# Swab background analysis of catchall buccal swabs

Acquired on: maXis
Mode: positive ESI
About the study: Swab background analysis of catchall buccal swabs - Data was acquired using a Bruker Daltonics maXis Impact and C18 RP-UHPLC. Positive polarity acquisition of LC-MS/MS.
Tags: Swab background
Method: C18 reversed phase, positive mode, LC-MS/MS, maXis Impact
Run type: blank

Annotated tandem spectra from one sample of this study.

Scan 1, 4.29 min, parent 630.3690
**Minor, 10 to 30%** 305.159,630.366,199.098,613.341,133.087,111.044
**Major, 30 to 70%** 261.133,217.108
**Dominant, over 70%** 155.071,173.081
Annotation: C28H56NO14+; most likely C28H52O14 as [M+NH4]+. No structure assigned.
Fragment ions: 111.044: C6H7O2+; 133.087: C6H13O3+; 173.081: C8H13O4+; 199.098: C10H15O4+; 217.108: C10H17O5+; 261.133: C12H21O6+; 305.159: C14H25O7+; 613.341: C28H53O14+ loss of NH3; 630.366: C28H56NO14+ precursor

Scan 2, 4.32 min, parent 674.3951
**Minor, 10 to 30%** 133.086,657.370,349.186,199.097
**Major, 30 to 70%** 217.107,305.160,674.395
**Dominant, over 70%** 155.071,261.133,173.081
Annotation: C30H60NO15+; most likely C30H56O15 as [M+NH4]+. No structure assigned.
Fragment ions: 133.086: C6H13O3+; 173.081: C8H13O4+; 199.097: C10H15O4+; 217.107: C10H17O5+; 261.133: C12H21O6+; 305.160: C14H25O7+; 349.186: C16H29O8+; 657.370: C30H57O15+ loss of NH3; 674.395: C30H60NO15+ precursor

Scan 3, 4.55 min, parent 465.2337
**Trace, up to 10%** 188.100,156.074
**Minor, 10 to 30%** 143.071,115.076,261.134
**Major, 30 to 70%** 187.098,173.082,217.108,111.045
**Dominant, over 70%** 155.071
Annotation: C21H37O11+; most likely C21H36O11 as [M+H]+. No structure assigned. Class: Carboxylic acids and derivatives.
Fragment ions: 111.045: C6H7O2+; 115.076: C6H11O2+; 143.071: C7H11O3+; 173.082: C8H13O4+; 187.098: C9H15O4+; 217.108: C10H17O5+; 261.134: C12H21O6+

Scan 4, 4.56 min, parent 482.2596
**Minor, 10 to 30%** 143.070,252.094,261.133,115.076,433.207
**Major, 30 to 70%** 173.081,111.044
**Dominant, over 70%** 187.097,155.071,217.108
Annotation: C21H40NO11+; most likely C21H36O11 as [M+NH4]+. No structure assigned.
Fragment ions: 111.044: C6H7O2+; 115.076: C6H11O2+; 143.070: C7H11O3+; 173.081: C8H13O4+; 187.097: C9H15O4+; 217.108: C10H17O5+; 261.133: C12H21O6+; 433.207: C20H33O10+ loss of CH7NO

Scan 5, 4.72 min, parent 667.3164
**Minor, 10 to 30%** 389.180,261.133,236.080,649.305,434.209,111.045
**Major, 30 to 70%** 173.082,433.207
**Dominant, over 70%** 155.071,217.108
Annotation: C30H51O16+; most likely C30H50O16 as [M+H]+. No structure assigned. Class: Carboxylic acids and derivatives.
Fragment ions: 111.045: C6H7O2+; 173.082: C8H13O4+; 217.108: C10H17O5+; 261.133: C12H21O6+; 389.180: C18H29O9+; 433.207: C20H33O10+; 649.305: C30H49O15+ loss of H2O

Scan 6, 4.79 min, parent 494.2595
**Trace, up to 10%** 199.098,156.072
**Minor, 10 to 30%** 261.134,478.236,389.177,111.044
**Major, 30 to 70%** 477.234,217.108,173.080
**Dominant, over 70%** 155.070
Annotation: C22H40NO11+; most likely C22H36O11 as [M+NH4]+. No structure assigned.
Fragment ions: 111.044: C6H7O2+; 173.080: C8H13O4+; 199.098: C10H15O4+; 217.108: C10H17O5+; 261.134: C12H21O6+; 389.177: C18H29O9+; 477.234: C22H37O11+ loss of NH3

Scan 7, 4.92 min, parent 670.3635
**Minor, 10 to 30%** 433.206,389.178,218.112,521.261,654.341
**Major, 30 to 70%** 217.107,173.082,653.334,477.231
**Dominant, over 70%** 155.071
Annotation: Composition C30H56NO15+; not identified further. Class: Carboxylic acids and derivatives.
Fragment ions: 173.082: C8H13O4+; 217.107: C10H17O5+; 389.178: C18H29O9+; 433.206: C20H33O10+; 477.231: C22H37O11+; 521.261: C24H41O12+; 653.334: C30H53O15+ loss of NH3; 654.341: C29H52NO15+ loss of CH4

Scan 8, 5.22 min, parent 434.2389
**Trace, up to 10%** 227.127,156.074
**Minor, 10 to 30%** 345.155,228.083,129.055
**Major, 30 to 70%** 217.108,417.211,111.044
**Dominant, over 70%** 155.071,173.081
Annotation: C20H36NO9+; most likely C20H32O9 as [M+NH4]+. No structure assigned.
Ranked candidates for C20H32O9 [M+NH4]+: 15% O=C1CCCCC(=O)OCCOCCOC(=O)CCCCC(=O)OCCCCO1 (in silico); 85% not listed
Fragment ions: 111.044: C6H7O2+; 129.055: C6H9O3+; 173.081: C8H13O4+; 217.108: C10H17O5+; 227.127: C12H19O4+; 228.083: C17H10N+; 345.155: C16H25O8+ loss of C4H11NO; 417.211: C20H33O9+ loss of NH3

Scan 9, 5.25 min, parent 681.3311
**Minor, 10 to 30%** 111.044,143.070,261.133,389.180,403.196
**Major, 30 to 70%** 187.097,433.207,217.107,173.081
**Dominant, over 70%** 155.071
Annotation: C31H53O16+; most likely C31H52O16 as [M+H]+. No structure assigned. Class: Carboxylic acids and derivatives.
Fragment ions: 111.044: C6H7O2+; 143.070: C7H11O3+; 173.081: C8H13O4+; 187.097: C9H15O4+; 217.107: C10H17O5+; 261.133: C12H21O6+; 389.180: C18H29O9+; 403.196: C19H31O9+; 433.207: C20H33O10+

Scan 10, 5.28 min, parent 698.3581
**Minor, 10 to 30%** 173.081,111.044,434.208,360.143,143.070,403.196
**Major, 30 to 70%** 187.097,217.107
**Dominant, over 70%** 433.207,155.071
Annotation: Composition C31H56NO16+; not identified further. Class: Carboxylic acids and derivatives.
Fragment ions: 111.044: C6H7O2+; 143.070: C7H11O3+; 173.081: C8H13O4+; 187.097: C9H15O4+; 217.107: C10H17O5+; 360.143: C19H22NO6+; 403.196: C19H31O9+; 433.207: C20H33O10+

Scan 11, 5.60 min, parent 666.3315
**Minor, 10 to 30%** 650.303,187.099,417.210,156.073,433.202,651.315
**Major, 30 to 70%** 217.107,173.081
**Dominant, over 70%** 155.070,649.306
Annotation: Composition C30H52NO15+; not identified further.
Fragment ions: 173.081: C8H13O4+; 217.107: C10H17O5+; 417.210: C20H33O9+; 649.306: C30H49O15+ loss of NH3; 650.303: C29H48NO15+ loss of CH4

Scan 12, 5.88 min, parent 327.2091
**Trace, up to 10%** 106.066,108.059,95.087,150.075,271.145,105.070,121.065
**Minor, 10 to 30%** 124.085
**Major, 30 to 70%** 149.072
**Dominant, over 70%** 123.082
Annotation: C20H27N2O2+; most likely C20H26N2O2 as [M+H]+. No structure assigned. Class: Benzene and substituted derivatives.
Fragment ions: 95.087: C7H11+; 106.066: C7H8N+; 123.082: C8H11O+; 149.072: C8H9N2O+

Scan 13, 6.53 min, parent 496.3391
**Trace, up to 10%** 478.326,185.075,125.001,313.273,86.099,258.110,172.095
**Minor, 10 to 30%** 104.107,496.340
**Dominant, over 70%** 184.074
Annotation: [M+H]+ of LPC 16:0, C24H50NO7P (rule-based lipid annotation). Branching and the place of the chain on the backbone are not determined.
Fragment ions: 104.107: C5H14NO+; 125.001: C2H6O4P+; 478.326: C24H49NO6P+ loss of H2O; 496.340: C24H51NO7P+ precursor

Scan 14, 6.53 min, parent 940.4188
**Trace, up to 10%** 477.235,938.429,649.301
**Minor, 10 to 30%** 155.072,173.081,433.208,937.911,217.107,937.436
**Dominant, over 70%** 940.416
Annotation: Not annotated.

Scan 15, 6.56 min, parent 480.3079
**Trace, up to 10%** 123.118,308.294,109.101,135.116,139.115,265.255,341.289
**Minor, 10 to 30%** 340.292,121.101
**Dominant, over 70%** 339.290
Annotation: Level 3: LPE 18:1 | C23H46NO7P | [M+H]+. The chain is known only by its carbons and double bonds.
Fragment ions: 109.101: C8H13+; 121.101: C9H13+; 123.118: C9H15+; 135.116: C10H15+; 265.255: C18H33O+; 308.294: C20H38NO+; 339.290: C21H39O3+

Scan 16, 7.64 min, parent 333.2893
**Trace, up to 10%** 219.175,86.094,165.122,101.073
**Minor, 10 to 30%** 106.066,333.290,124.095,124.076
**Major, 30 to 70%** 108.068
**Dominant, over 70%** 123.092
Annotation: C21H37N2O+; most likely C21H36N2O as [M+H]+. No structure assigned. Class: Benzene and substituted derivatives.
Ranked candidates for C21H36N2O [M+H]+: 15% N-(3-amino-4-methylphenyl)tetradecanamide, CCCCCCCCCCCCCC(=O)Nc1ccc(C)c(N)c1; 3% CCCCCCCCCCCCCC(=O)Nc1cc(N)ccc1C (in silico); 82% not listed
Fragment ions: 106.066: C7H8N+; 123.092: C7H11N2+; 124.076: C7H10NO+; 219.175: C15H23O+; 333.290: C21H37N2O+ precursor

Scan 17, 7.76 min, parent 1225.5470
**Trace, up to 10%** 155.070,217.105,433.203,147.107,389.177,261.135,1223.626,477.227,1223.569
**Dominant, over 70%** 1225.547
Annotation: Unassigned.

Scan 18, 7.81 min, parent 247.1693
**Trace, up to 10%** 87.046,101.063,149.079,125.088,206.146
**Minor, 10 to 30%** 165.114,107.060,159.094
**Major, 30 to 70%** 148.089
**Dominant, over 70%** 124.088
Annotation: Composition C16H23O2+; not identified further.
Fragment ions: 87.046: C4H7O2+

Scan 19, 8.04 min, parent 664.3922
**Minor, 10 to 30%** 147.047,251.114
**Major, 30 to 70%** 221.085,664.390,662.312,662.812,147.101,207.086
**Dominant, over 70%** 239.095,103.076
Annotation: No confident match or formula.

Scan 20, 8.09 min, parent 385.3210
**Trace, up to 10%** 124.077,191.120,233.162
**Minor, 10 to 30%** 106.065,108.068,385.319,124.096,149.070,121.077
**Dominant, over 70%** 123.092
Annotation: C25H41N2O+; most likely C25H40N2O as [M+H]+. No structure assigned.
Fragment ions: 106.065: C7H8N+; 121.077: C7H9N2+; 123.092: C7H11N2+; 124.077: C7H10NO+; 149.070: C8H9N2O+; 191.120: C11H15N2O+; 385.319: C25H41N2O+ precursor

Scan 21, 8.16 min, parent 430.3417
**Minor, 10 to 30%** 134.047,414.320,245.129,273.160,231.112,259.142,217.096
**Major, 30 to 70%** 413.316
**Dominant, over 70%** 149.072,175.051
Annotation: Composition C26H44N3O2+; not identified further.
Fragment ions: 149.072: C8H9N2O+; 175.051: C9H7N2O2+; 217.096: C12H13N2O2+; 231.112: C13H15N2O2+; 245.129: C14H17N2O2+; 259.142: C15H19N2O2+; 273.160: C16H21N2O2+; 413.316: C26H41N2O2+ loss of NH3

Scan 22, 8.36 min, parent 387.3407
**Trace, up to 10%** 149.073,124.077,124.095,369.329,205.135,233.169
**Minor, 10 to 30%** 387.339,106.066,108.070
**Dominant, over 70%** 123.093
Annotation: C25H43N2O+; most likely C25H42N2O as [M+H]+. No structure assigned.
Fragment ions: 106.066: C7H8N+; 123.093: C7H11N2+; 124.077: C7H10NO+; 149.073: C8H9N2O+; 387.339: C25H43N2O+ precursor

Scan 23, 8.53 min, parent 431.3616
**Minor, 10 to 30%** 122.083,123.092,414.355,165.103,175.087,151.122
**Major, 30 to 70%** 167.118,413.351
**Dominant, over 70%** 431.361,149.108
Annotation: C27H47N2O2+; most likely C27H46N2O2 as [M+H]+. No structure assigned.
Fragment ions: 123.092: C7H11N2+; 149.108: C9H13N2+; 151.122: C9H15N2+; 165.103: C9H13N2O+; 167.118: C9H15N2O+; 175.087: C10H11N2O+; 413.351: C27H45N2O+ loss of H2O; 431.361: C27H47N2O2+ precursor

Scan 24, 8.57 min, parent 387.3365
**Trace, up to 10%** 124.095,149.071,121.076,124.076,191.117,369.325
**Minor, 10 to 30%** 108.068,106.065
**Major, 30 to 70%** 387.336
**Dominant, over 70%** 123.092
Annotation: Composition C25H43N2O+; not identified further. Class: Benzene and substituted derivatives.
Fragment ions: 106.065: C7H8N+; 121.076: C7H9N2+; 123.092: C7H11N2+; 149.071: C8H9N2O+; 387.336: C25H43N2O+ precursor

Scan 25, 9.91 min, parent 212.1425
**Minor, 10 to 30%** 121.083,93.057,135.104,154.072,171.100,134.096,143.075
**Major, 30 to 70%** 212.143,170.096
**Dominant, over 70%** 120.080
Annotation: C15H18N+; most likely C15H17N as [M+H]+. No structure assigned. Class: Benzene and substituted derivatives.
Ranked candidates for C15H17N [M+H]+: 37% N-phenyl-4-propan-2-ylaniline, CC(C)c1ccc(Nc2ccccc2)cc1; 4% N-phenyl-3-propan-2-ylaniline, CC(C)c1cccc(Nc2ccccc2)c1; 59% not listed
Fragment ions: 120.080: C8H10N+ loss of C7H8; 134.096: C9H12N+ loss of C6H6; 170.096: C12H12N+ loss of C3H6; 212.143: C15H18N+ precursor

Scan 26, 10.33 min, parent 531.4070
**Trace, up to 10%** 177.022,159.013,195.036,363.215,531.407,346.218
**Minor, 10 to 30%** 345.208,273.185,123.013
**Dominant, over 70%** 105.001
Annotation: CCCCCCCCCCCCOC(=O)CCSCCC(=O)OCCCCCCC(O)CCCCC or a close isomer (C30H58O5S, [M+H]+). Class: Carboxylic acids and derivatives.
Ranked candidates for C30H58O5S [M+H]+: 21% Didodecyl 3,3'-sulphinylbispropionate, CCCCCCCCCCCCOC(=O)CC[S+]([O-])CCC(=O)OCCCCCCCCCCCC; 12% CCCCCCCCCCCCOC(=O)CCSCCC(=O)OCCCCCCC(O)CCCCC; 67% not listed
Fragment ions: 105.001: C3H5O2S+; 123.013: C3H7O3S+; 159.013: C6H7O3S+; 177.022: C6H9O4S+; 273.185: C18H25O2+; 345.208: C18H33O4S+; 531.407: C30H59O5S+ precursor

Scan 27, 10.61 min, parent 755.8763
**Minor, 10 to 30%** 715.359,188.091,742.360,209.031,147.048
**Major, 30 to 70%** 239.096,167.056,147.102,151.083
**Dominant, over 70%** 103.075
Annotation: Not annotated.

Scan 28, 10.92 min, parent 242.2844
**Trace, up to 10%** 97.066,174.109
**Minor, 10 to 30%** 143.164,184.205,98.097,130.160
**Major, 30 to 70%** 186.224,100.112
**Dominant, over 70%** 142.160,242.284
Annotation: Composition C16H36N+; not identified further.
Fragment ions: 100.112: C6H14N+; 130.160: C8H20N+; 142.160: C9H20N+; 184.205: C12H26N+ loss of C4H10; 186.224: C12H28N+ loss of C4H8; 242.284: C16H36N+ precursor
